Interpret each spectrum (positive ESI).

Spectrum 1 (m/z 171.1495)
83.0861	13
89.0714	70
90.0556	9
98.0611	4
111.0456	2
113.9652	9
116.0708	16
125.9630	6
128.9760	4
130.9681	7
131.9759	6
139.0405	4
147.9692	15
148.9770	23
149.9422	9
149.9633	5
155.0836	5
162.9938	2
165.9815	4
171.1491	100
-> C9H19N2O+; most likely C9H18N2O as [M+H]+. No structure assigned. Confidence 0.90. tR 0.1 min.
Annotated peaks: 83.0861: C6H11+; 89.0714: C3H9N2O+; 98.0611: C5H8NO+; 171.1491: C9H19N2O+ precursor

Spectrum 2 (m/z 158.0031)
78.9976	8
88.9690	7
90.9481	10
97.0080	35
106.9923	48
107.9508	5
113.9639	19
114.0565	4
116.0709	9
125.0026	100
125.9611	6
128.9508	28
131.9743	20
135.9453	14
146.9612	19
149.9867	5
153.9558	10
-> Unknown. tR 0.1 min.

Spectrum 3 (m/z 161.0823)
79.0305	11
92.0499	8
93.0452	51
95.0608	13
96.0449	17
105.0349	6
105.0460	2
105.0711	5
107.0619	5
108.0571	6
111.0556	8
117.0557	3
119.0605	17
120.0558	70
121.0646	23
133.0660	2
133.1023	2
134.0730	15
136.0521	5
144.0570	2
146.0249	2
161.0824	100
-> The ion is C8H9N4+. Confidence 0.97. tR 0.2 min.
Annotated peaks: 92.0499: C6H6N+; 93.0452: C5H5N2+; 95.0608: C5H7N2+; 119.0605: C7H7N2+; 120.0558: C6H6N3+; 121.0646: C6H7N3+•; 161.0824: C8H9N4+ precursor

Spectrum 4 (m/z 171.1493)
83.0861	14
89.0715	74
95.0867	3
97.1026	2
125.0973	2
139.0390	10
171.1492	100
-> C9H19N2O+; most likely C9H18N2O as [M+H]+. No structure assigned. Confidence 0.91. tR 0.2 min.
Annotated peaks: 83.0861: C6H11+; 89.0715: C3H9N2O+; 95.0867: C7H11+; 171.1492: C9H19N2O+ precursor
Possible structures for C9H18N2O [M+H]+ (probability): 3-Cyclohexyl-1,1-dimethylurea, CN(C)C(=O)NC1CCCCC1, p=25%; 1-Cyclohexyl-3-ethylurea, CCNC(=O)NC1CCCCC1, p=5%; none of these, p=70%

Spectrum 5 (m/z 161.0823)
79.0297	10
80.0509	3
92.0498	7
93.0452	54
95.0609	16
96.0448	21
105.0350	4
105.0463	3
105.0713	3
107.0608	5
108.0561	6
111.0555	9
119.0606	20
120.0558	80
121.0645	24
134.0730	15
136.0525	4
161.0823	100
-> The ion is C8H9N4+. Confidence 0.97. tR 0.3 min.
Annotated peaks: 79.0297: C4H3N2+; 92.0498: C6H6N+; 93.0452: C5H5N2+; 95.0609: C5H7N2+; 107.0608: C6H7N2+; 108.0561: C5H6N3+; 119.0606: C7H7N2+; 120.0558: C6H6N3+; 121.0645: C6H7N3+•; 161.0823: C8H9N4+ precursor

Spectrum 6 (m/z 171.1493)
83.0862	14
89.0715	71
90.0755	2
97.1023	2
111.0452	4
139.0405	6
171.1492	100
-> C9H19N2O+; most likely C9H18N2O as [M+H]+. No structure assigned. Confidence 0.91. tR 0.3 min.
Annotated peaks: 83.0862: C6H11+; 89.0715: C3H9N2O+; 171.1492: C9H19N2O+ precursor
Possible structures for C9H18N2O [M+H]+ (probability): 3-Cyclohexyl-1,1-dimethylurea, CN(C)C(=O)NC1CCCCC1, p=25%; 1-Cyclohexyl-3-ethylurea, CCNC(=O)NC1CCCCC1, p=5%; none of these, p=70%

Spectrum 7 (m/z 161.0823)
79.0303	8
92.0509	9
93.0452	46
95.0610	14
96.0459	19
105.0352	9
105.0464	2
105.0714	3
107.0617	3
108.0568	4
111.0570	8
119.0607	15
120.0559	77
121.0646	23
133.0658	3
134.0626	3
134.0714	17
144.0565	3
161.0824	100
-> The ion is C8H9N4+. Confidence 0.97. tR 0.4 min.
Annotated peaks: 79.0303: C4H3N2+; 93.0452: C5H5N2+; 95.0610: C5H7N2+; 108.0568: C5H6N3+; 119.0607: C7H7N2+; 120.0559: C6H6N3+; 121.0646: C6H7N3+•; 134.0714: C7H8N3+; 161.0824: C8H9N4+ precursor

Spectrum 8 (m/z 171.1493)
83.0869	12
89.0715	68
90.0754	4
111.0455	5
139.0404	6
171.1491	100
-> C9H19N2O+; most likely C9H18N2O as [M+H]+. No structure assigned. Confidence 0.91. tR 0.4 min.
Annotated peaks: 89.0715: C3H9N2O+; 171.1491: C9H19N2O+ precursor
Possible structures for C9H18N2O [M+H]+ (probability): 3-Cyclohexyl-1,1-dimethylurea, CN(C)C(=O)NC1CCCCC1, p=25%; 1-Cyclohexyl-3-ethylurea, CCNC(=O)NC1CCCCC1, p=5%; none of these, p=70%

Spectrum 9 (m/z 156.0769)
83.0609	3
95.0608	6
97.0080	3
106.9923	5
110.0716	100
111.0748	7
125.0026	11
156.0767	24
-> C6H9N3O2, seen as [M+H]+; assigned to histidine, NC(Cc1c[nH]cn1)C(=O)O. Likely class: Carboxylic acids and derivatives. Confidence 0.94. tR 0.5 min.
Annotated peaks: 95.0608: C5H7N2+; 110.0716: C5H8N3+ histidine immonium; 156.0767: C6H10N3O2+ precursor
Possible structures for C6H9N3O2 [M+H]+ (probability): histidine, NC(Cc1c[nH]cn1)C(=O)O, p=94%; none of these, p=6%

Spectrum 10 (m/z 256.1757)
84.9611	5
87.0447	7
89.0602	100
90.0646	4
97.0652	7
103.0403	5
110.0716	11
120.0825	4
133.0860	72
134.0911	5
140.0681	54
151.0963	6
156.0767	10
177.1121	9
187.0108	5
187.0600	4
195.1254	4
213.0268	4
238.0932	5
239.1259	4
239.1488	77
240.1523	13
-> [M+NH4]+ of C10H22O6: pentaethylene glycol, OCCOCCOCCOCCOCCO, or an isomer much like it. Confidence 0.91. tR 0.6 min.
Annotated peaks: 87.0447: C4H7O2+; 89.0602: C4H9O2+; 97.0652: C6H9O+; 151.0963: C6H15O4+; 239.1488: C10H23O6+
Possible structures for C10H22O6 [M+NH4]+ (probability): pentaethylene glycol, OCCOCCOCCOCCOCCO, p=40%; none of these, p=60%

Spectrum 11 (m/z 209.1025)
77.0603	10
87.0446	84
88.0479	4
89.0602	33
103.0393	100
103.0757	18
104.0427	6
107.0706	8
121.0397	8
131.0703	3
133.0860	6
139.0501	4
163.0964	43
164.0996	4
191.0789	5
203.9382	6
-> The ion is C8H17O6+. Confidence 0.97. tR 0.6 min.
Annotated peaks: 77.0603: C3H9O2+; 87.0446: C4H7O2+; 89.0602: C4H9O2+; 103.0393: C4H7O3+; 103.0757: C5H11O2+; 107.0706: C4H11O3+; 163.0964: C7H15O4+

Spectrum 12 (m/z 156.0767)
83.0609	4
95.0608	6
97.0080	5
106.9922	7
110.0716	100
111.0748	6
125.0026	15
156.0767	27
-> C6H9N3O2, seen as [M+H]+; assigned to histidine, NC(Cc1c[nH]cn1)C(=O)O. Likely class: Carboxylic acids and derivatives. Confidence 0.94. tR 0.6 min.
Annotated peaks: 95.0608: C5H7N2+; 110.0716: C5H8N3+ histidine immonium; 156.0767: C6H10N3O2+ precursor
Possible structures for C6H9N3O2 [M+H]+ (probability): histidine, NC(Cc1c[nH]cn1)C(=O)O, p=94%; none of these, p=6%

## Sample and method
Organism: Homo sapiens
Instrument: Q Exactive
Study design: Skin swabs from the left hip of two human corpses were collected at multiple time points during a forensic decomposition study. The design follows days since placement and the transition before and after body rupture.
Preparation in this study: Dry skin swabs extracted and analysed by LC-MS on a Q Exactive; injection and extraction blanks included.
Time: 0 days since placement
Material: skin swab, left hip (dry swab)
Clinical group: pre rupture
Study: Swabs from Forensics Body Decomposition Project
Tags: Corpse, Swab, Decomposition
MassIVE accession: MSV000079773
